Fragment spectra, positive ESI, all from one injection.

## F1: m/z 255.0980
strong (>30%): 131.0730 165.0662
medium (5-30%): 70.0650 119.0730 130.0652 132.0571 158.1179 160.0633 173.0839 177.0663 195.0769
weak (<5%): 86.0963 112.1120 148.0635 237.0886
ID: Ion formula C11H15N2O5+; adduct and structure open. Class: Benzene and substituted derivatives. Eluted at 191 s.
Peaks:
- 195.0769: C9H11N2O3+
- 177.0663: C9H9N2O2+
- 165.0662: C8H9N2O2+
- 132.0571: C9H8O+•
- 131.0730: C9H9N+•
- 130.0652: C9H8N+
- 119.0730: C8H9N+•
- 70.0650: C4H8N+

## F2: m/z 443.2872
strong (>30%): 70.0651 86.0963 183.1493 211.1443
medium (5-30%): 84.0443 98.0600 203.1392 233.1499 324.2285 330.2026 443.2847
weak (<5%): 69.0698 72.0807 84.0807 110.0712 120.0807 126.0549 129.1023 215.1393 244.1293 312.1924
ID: Likely formula C21H38N4O6 ([M+H]+, ion C21H39N4O6+). Class: Polypeptides. Eluted at 191 s.
Peaks:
- 443.2847: precursor
- 330.2026: C15H28N3O5+
- 324.2285: C17H30N3O3+
- 312.1924: C15H26N3O4+
- 233.1499: C10H21N2O4+
- 215.1393: C10H19N2O3+
- 211.1443: C11H19N2O2+
- 203.1392: C9H19N2O3+
- 183.1493: C10H19N2O+
- 98.0600: C5H8NO+
- 86.0963: C5H12N+
- 84.0443: C4H6NO+
- 70.0651: C4H8N+
Structure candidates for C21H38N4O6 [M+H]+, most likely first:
- CCC(C)C(N)C(=O)N1CCCC1C(=O)NC(C(=O)NC(C(=O)O)C(C)O)C(C)CC (in silico): 0.06
- CCC(C)C(N)C(=O)N1CCCC1C(=O)NC(CC(C)C)C(=O)NC(C(=O)O)C(C)O (in silico): 0.04
- none of these: 0.90

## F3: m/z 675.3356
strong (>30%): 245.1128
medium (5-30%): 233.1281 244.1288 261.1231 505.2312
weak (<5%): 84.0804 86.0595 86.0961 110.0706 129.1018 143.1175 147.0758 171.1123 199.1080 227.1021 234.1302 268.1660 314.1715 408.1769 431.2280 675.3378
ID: Likely formula C32H46N6O10 ([M+H]+, ion C32H47N6O10+). Eluted at 191 s.
Peaks:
- 675.3378: precursor
- 268.1660: C13H22N3O3+
- 261.1231: C14H17N2O3+
- 245.1128: C10H17N2O5+
- 244.1288: C10H18N3O4+
- 233.1281: C13H17N2O2+
- 143.1175: C7H15N2O+

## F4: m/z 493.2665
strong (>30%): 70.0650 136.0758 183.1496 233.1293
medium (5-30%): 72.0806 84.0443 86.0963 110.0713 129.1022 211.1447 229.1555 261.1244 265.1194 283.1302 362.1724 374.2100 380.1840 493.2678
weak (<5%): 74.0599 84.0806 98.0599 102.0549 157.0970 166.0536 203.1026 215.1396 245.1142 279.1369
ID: Likely formula C24H36N4O7 ([M+H]+, ion C24H37N4O7+). Class: Polypeptides. Eluted at 191 s.
Peaks:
- 493.2678: precursor
- 283.1302: C13H19N2O5+
- 265.1194: C13H17N2O4+
- 261.1244: C14H17N2O3+
- 245.1142: C10H17N2O5+
- 233.1293: C13H17N2O2+
- 229.1555: C11H21N2O3+
- 211.1447: C11H19N2O2+
- 183.1496: C10H19N2O+
- 136.0758: C8H10NO+
- 129.1022: C6H13N2O+
- 110.0713: C5H8N3+
- 86.0963: C5H12N+
- 84.0806: C5H10N+
- 84.0443: C4H6NO+
- 72.0806: C4H10N+
- 70.0650: C4H8N+

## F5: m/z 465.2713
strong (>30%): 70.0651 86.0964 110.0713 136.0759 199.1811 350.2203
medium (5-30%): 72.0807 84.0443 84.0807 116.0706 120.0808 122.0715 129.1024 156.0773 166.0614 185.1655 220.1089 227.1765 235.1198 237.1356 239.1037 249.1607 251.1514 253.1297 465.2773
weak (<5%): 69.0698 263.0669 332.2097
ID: Likely formula C23H36N4O6 ([M+H]+, ion C23H37N4O6+). Class: Polypeptides. Eluted at 192 s.
Peaks:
- 350.2203: C19H30N2O4+•
- 263.0669: C12H11N2O5+
- 253.1297: C11H17N4O3+
- 249.1607: C14H21N2O2+
- 239.1037: C11H15N2O4+
- 237.1356: C11H17N4O2+
- 235.1198: C11H15N4O2+
- 227.1765: C12H23N2O2+
- 220.1089: C11H14N3O2+
- 199.1811: C11H23N2O+
- 185.1655: C10H21N2O+
- 166.0614: C7H8N3O2+
- 156.0773: C6H10N3O2+
- 136.0759: C8H10NO+
- 129.1024: C6H13N2O+
- 122.0715: C6H8N3+
- 120.0808: C8H10N+
- 116.0706: C5H10NO2+
- 110.0713: C5H8N3+
- 86.0964: C5H12N+
- 84.0807: C5H10N+
- 84.0443: C4H6NO+
- 72.0807: C4H10N+
- 70.0651: C4H8N+

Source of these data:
Species: Escherichia coli
MS platform: Orbitrap ID-X
Sample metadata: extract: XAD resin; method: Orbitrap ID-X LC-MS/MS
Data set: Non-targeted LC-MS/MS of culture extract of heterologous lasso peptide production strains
